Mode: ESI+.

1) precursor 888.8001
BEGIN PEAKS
589.518, 100
95.086, 51 = C7H11+
603.534, 43
81.070, 40 = C6H9+
83.086, 37 = C6H11+
135.117, 36 = C10H15+
97.101, 33 = C7H13+
121.101, 33 = C9H13+
69.070, 29 = C5H9+
109.101, 29 = C8H13+
265.252, 28 = C18H33O+
67.055, 20 = C5H7+
149.132, 20 = C11H17+
111.117, 19 = C8H15+
123.117, 16 = C9H15+
251.236, 14
247.241, 12
93.070, 10 = C7H9+
END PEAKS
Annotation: [M+NH4]+ of TG 53:3, C56H102O6 (rule-based lipid annotation). Eluted at 20.5 min. Collision energy 30.

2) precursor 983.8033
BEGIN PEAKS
384.325, 100
983.801, 34 = C63H108NaO6+ precursor
401.352, 31
74.097, 24
701.547, 19
679.565, 13 = C43H76NaO4+
95.086, 13 = C7H11+
74.061, 12
603.532, 11 = C37H72NaO4+
131.085, 10 = C10H11+
355.298, 10 = C23H40NaO+
81.070, 10 = C6H9+
302.792, 8
625.517, 8 = C39H70NaO4+
97.101, 7 = C7H13+
121.101, 7 = C9H13+
135.117, 7 = C10H15+
105.070, 6 = C8H9+
END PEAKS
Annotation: Ion formula probably C63H108NaO6+. Eluted at 20.6 min. Collision energy 30.

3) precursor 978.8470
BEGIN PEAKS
95.086, 100 = C7H11+
81.070, 79 = C6H9+
109.101, 62 = C8H13+
83.086, 61 = C6H11+
121.101, 60 = C9H13+
135.117, 58 = C10H15+
603.534, 58
69.070, 48 = C5H9+
679.565, 45
97.101, 44 = C7H13+
265.252, 41
93.070, 40 = C7H9+
341.283, 36
131.085, 31 = C10H11+
149.132, 31 = C11H17+
111.117, 29 = C8H15+
107.086, 28 = C8H11+
145.101, 25 = C11H13+
END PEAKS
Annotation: [M+NH4]+ of TG 60:7, C63H108O6 (rule-based lipid annotation). Eluted at 20.6 min. Collision energy 30.

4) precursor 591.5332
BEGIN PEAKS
95.086, 100 = C7H11+
83.086, 68 = C6H11+
109.101, 66 = C8H13+
81.070, 61 = C6H9+
97.101, 57 = C7H13+
69.070, 48 = C5H9+
57.071, 44 = C4H9+
71.086, 35 = C5H11+
67.055, 35 = C5H7+
302.798, 31
121.101, 26 = C9H13+
123.117, 26 = C9H15+
135.117, 23 = C10H15+
85.102, 22 = C6H13+
111.117, 21 = C8H15+
591.533, 19 = C38H71O4+ precursor
55.055, 16 = C4H7+
137.132, 11 = C10H17+
END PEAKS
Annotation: The ion is C38H71O4+. Likely class: Glycerolipids. Confidence 1.00. Eluted at 20.4 min. Collision energy 30.

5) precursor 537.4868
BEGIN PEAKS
57.070, 100 = C4H9+
71.086, 99 = C5H11+
95.086, 85 = C7H11+
85.102, 73 = C6H13+
81.070, 56 = C6H9+
109.101, 47 = C8H13+
83.086, 37 = C6H11+
69.070, 32 = C5H9+
123.117, 32 = C9H15+
97.101, 26 = C7H13+
537.487, 23 = C34H65O4+ precursor
67.055, 20 = C5H7+
302.793, 17
137.132, 14 = C10H17+
111.117, 13 = C8H15+
239.236, 10
225.221, 7 = C15H29O+
125.132, 6 = C9H17+
END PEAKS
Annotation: The ion is C34H65O4+. Likely class: Glycerolipids. Confidence 1.00. Eluted at 20.5 min. Collision energy 30.

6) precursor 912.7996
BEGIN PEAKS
95.086, 100 = C7H11+
81.070, 94 = C6H9+
109.101, 72 = C8H13+
203.179, 69 = C15H23+
591.534, 64
119.086, 53 = C9H11+
83.086, 50 = C6H11+
71.086, 49 = C5H11+
121.101, 48 = C9H13+
133.101, 45 = C10H13+
67.055, 44 = C5H7+
97.101, 43 = C7H13+
69.070, 42 = C5H9+
85.102, 36 = C6H13+
91.055, 35 = C7H7+
269.226, 32 = C20H29+
105.070, 32 = C8H9+
123.117, 30 = C9H15+
END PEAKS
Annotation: Likely formula C58H102O6 ([M+NH4]+, ion C58H106NO6+). Likely class: Glycerolipids. Confidence 0.98. Eluted at 20.4 min. Collision energy 30.

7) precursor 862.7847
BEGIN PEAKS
563.502, 100
95.086, 69 = C7H11+
81.070, 51 = C6H9+
83.086, 49 = C6H11+
97.101, 40 = C7H13+
577.517, 38
109.101, 38 = C8H13+
589.517, 37
69.070, 33 = C5H9+
135.117, 32 = C10H15+
121.101, 31 = C9H13+
71.086, 29 = C5H11+
265.252, 27
67.055, 23 = C5H7+
111.117, 23 = C8H15+
85.102, 21 = C6H13+
603.534, 20
123.117, 19 = C9H15+
END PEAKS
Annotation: [M+NH4]+ of TG 51:2, C54H100O6 (rule-based lipid annotation). Eluted at 20.5 min. Collision energy 30.

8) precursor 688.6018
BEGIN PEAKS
369.351, 100
147.117, 39 = C11H15+
161.132, 36 = C12H17+
302.795, 35
135.117, 26 = C10H15+
175.148, 23 = C13H19+
215.179, 21 = C16H23+
257.225, 16
95.086, 15 = C7H11+
71.086, 15 = C5H11+
89.060, 14
123.116, 14 = C9H15+
109.101, 14 = C8H13+
287.273, 14
243.210, 12
149.132, 10 = C11H17+
81.070, 10 = C6H9+
189.164, 9 = C14H21+
END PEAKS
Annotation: cholesteryl ester; CE 20:5; C47H74O2; [M+NH4]+. Eluted at 20.5 min. Collision energy 30.

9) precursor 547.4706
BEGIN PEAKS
95.086, 100 = C7H11+
83.086, 81 = C6H11+
121.101, 75 = C9H13+
81.070, 72 = C6H9+
67.055, 56 = C5H7+
69.070, 54 = C5H9+
135.117, 52 = C10H15+
109.101, 52 = C8H13+
97.101, 40 = C7H13+
123.117, 36 = C9H15+
57.070, 32 = C4H9+
71.086, 27 = C5H11+
107.086, 25 = C8H11+
302.787, 24
547.471, 22 = C35H63O4+ precursor
149.132, 19 = C11H17+
93.070, 18 = C7H9+
137.132, 15 = C10H17+
END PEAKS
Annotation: Likely formula C35H64O5 ([M+H-H2O]+, ion C35H63O4+). Likely class: Glycerolipids. Confidence 0.94. Eluted at 20.3 min. Collision energy 30.

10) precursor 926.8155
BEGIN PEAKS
95.086, 100 = C7H11+
81.070, 86 = C6H9+
627.534, 85
603.533, 71
121.101, 69 = C9H13+
135.117, 61 = C10H15+
83.086, 57 = C6H11+
109.101, 56 = C8H13+
97.101, 56 = C7H13+
265.252, 52
67.055, 47 = C5H7+
69.070, 42 = C5H9+
93.070, 38 = C7H9+
149.132, 36 = C11H17+
289.252, 35
107.086, 32 = C8H11+
163.148, 31 = C12H19+
111.117, 28 = C8H15+
END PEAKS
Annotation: Level 3: TG 56:5 | C59H104O6 | [M+NH4]+. Eluted at 20.4 min. Collision energy 30.

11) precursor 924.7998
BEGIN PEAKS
95.086, 100 = C7H11+
579.534, 94
71.086, 87 = C5H11+
85.102, 70 = C6H13+
81.070, 66 = C6H9+
109.101, 60 = C8H13+
83.086, 53 = C6H11+
123.117, 35 = C9H15+
67.055, 34 = C5H7+
97.101, 34 = C7H13+
69.070, 27 = C5H9+
131.085, 25 = C10H11+
302.792, 25
239.237, 23 = C16H31O+
79.055, 21 = C6H7+
111.117, 20 = C8H15+
93.070, 20 = C7H9+
119.085, 19 = C9H11+
END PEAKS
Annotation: Likely formula C59H102O6 ([M+NH4]+, ion C59H106NO6+). Likely class: Glycerolipids. Confidence 1.00. Eluted at 20.6 min. Collision energy 30.

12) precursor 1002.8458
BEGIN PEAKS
95.086, 100 = C7H11+
81.070, 90 = C6H9+
121.101, 79 = C9H13+
133.101, 64 = C10H13+
93.070, 62 = C7H9+
131.086, 57 = C10H11+
109.101, 57 = C8H13+
119.085, 56 = C9H11+
105.070, 56 = C8H9+
91.055, 45 = C7H7+
203.179, 44 = C15H23+
107.086, 44 = C8H11+
135.117, 38 = C10H15+
83.086, 35 = C6H11+
97.101, 34 = C7H13+
339.289, 29
117.070, 29 = C9H9+
145.101, 28 = C11H13+
END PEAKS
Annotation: Likely formula C65H108O6 ([M+NH4]+, ion C65H112NO6+). Likely class: Glycerolipids. Confidence 0.98. Eluted at 20.3 min. Collision energy 30.

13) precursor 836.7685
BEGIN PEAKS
95.086, 100 = C7H11+
563.502, 98
109.101, 71 = C8H13+
81.070, 70 = C6H9+
83.086, 68 = C6H11+
537.487, 55
565.518, 53
71.086, 53 = C5H11+
85.102, 51 = C6H13+
549.487, 48
97.101, 46 = C7H13+
123.117, 44 = C9H15+
577.518, 41
69.070, 30 = C5H9+
239.236, 29
137.132, 29 = C10H17+
135.117, 25 = C10H15+
111.117, 23 = C8H15+
END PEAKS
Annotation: Lipid: TG 49:1 (C52H98O6, [M+NH4]+). Eluted at 20.4 min. Collision energy 30.

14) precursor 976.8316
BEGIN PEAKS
95.086, 100 = C7H11+
81.070, 86 = C6H9+
93.070, 58 = C7H9+
109.101, 56 = C8H13+
121.101, 54 = C9H13+
119.086, 53 = C9H11+
133.101, 52 = C10H13+
91.055, 47 = C7H7+
203.179, 46 = C15H23+
131.085, 45 = C10H11+
105.070, 38 = C8H9+
313.272, 37
135.117, 37 = C10H15+
107.086, 34 = C8H11+
97.101, 32 = C7H13+
71.086, 31 = C5H11+
83.086, 31 = C6H11+
69.070, 30 = C5H9+
END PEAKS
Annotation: Likely formula C63H106O6 ([M+NH4]+, ion C63H110NO6+). Likely class: Glycerolipids. Confidence 0.93. Eluted at 20.4 min. Collision energy 30.

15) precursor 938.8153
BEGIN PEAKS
95.086, 100 = C7H11+
81.070, 84 = C6H9+
109.101, 65 = C8H13+
83.086, 59 = C6H11+
591.533, 51
97.101, 46 = C7H13+
121.101, 45 = C9H13+
135.117, 44 = C10H15+
67.055, 43 = C5H7+
131.085, 42 = C10H11+
93.070, 36 = C7H9+
69.070, 35 = C5H9+
71.086, 35 = C5H11+
91.055, 35 = C7H7+
85.102, 34 = C6H13+
119.086, 33 = C9H11+
145.101, 33 = C11H13+
159.117, 32 = C12H15+
END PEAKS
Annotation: Likely formula C60H104O6 ([M+NH4]+, ion C60H108NO6+). Likely class: Glycerolipids. Confidence 0.93. Eluted at 20.5 min. Collision energy 30.

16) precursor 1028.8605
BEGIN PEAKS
95.086, 100 = C7H11+
384.325, 90
81.070, 86 = C6H9+
131.085, 69 = C10H11+
105.070, 68 = C8H9+
121.101, 67 = C9H13+
302.784, 65
93.070, 62 = C7H9+
133.101, 59 = C10H13+
135.117, 58 = C10H15+
119.086, 54 = C9H11+
107.086, 48 = C8H11+
145.101, 47 = C11H13+
109.101, 46 = C8H13+
91.055, 46 = C7H7+
79.055, 42 = C6H7+
117.070, 40 = C9H9+
83.086, 39 = C6H11+
END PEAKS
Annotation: The ion is C67H114NO6+. Likely class: Glycerolipids. Confidence 0.92. Eluted at 20.4 min. Collision energy 30.

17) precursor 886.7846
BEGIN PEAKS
95.086, 100 = C7H11+
565.518, 92
203.179, 82 = C15H23+
81.070, 76 = C6H9+
109.101, 63 = C8H13+
85.102, 59 = C6H13+
119.086, 58 = C9H11+
133.101, 54 = C10H13+
302.787, 51
71.086, 50 = C5H11+
313.273, 48
91.055, 46 = C7H7+
105.070, 39 = C8H9+
83.086, 39 = C6H11+
327.289, 38
97.101, 37 = C7H13+
67.055, 34 = C5H7+
269.226, 32
END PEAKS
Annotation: Ion formula probably C56H104NO6+. Eluted at 20.5 min. Collision energy 30.

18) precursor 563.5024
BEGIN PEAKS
95.086, 100 = C7H11+
57.070, 74 = C4H9+
83.086, 74 = C6H11+
81.070, 74 = C6H9+
71.086, 73 = C5H11+
109.101, 51 = C8H13+
69.070, 49 = C5H9+
97.101, 49 = C7H13+
85.102, 47 = C6H13+
67.055, 38 = C5H7+
121.101, 30 = C9H13+
135.117, 30 = C10H15+
563.502, 28 = C36H67O4+ precursor
123.117, 27 = C9H15+
111.117, 19 = C8H15+
55.055, 17 = C4H7+
149.132, 16 = C11H17+
137.132, 16 = C10H17+
END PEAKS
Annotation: The ion is C36H67O4+. Likely class: Glycerolipids. Confidence 0.99. Eluted at 20.5 min. Collision energy 30.

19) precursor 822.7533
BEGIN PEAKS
549.487, 100
551.503, 65
95.086, 58 = C7H11+
81.070, 50 = C6H9+
71.086, 44 = C5H11+
83.086, 44 = C6H11+
57.070, 42 = C4H9+
109.101, 33 = C8H13+
85.102, 31 = C6H13+
239.237, 31 = C16H31O+
302.789, 28
123.117, 27 = C9H15+
69.070, 21 = C5H9+
237.221, 20 = C16H29O+
97.101, 20 = C7H13+
121.101, 19 = C9H13+
67.055, 16 = C5H7+
137.132, 16 = C10H17+
END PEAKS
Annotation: triacylglycerol; TG 48:1; C51H96O6; [M+NH4]+. Eluted at 20.3 min. Collision energy 30.

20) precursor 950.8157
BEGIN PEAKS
95.086, 100 = C7H11+
81.070, 81 = C6H9+
109.101, 59 = C8H13+
121.101, 50 = C9H13+
67.055, 49 = C5H7+
83.086, 47 = C6H11+
91.055, 44 = C7H7+
97.101, 40 = C7H13+
93.070, 40 = C7H9+
107.086, 38 = C8H11+
131.086, 37 = C10H11+
71.086, 37 = C5H11+
133.101, 37 = C10H13+
105.070, 36 = C8H9+
341.305, 35
119.086, 35 = C9H11+
302.784, 34
123.117, 33 = C9H15+
END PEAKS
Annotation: Ion formula probably C61H108NO6+. Eluted at 20.4 min. Collision energy 30.

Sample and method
Instrument: Thermo Q Exactive HF-X Orbitrap
Run details: run type: pooled QC; method: data-dependent MS2, positive mode; material: Hep3B Cells; chromatography: Reversed phase; Thermo Accucore C30 (150 x 2.1mm,2.6um)
Data set: Hep3B PNPLA3 wild type and PNPLA3(I148M) lipidomics
Accession: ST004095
